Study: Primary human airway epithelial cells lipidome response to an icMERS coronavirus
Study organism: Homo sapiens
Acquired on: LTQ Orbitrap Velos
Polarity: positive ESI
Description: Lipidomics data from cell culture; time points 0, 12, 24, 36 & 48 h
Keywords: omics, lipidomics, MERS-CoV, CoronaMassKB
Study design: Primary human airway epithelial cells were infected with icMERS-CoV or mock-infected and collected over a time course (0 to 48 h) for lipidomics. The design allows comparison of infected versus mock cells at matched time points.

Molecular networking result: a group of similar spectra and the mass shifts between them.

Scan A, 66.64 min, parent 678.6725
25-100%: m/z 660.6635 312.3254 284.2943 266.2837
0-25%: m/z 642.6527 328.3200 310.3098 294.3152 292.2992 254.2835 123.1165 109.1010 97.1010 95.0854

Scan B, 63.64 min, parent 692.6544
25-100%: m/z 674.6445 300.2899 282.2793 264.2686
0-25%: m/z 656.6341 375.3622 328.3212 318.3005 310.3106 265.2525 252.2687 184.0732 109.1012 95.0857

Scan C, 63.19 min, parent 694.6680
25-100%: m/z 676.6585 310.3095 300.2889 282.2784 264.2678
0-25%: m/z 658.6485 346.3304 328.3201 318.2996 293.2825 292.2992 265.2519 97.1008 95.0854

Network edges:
C = B +H2 (2.0137)
C = A +O (15.9955)

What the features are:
C: Ion C44H88NO4+, likely [M+H]+ of C44H87NO4; structure open. Likely class: Sphingolipids.
B: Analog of Cer 40:1;O2; mass difference +70.0419, +C4H6O. 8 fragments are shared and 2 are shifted. Ion C44H86NO4+, neutral C44H85NO4. Treat the relationship as a lead only.
A: Ion C44H88NO3+, likely [M+H]+ of C44H87NO3; structure open. Likely class: Sphingolipids.
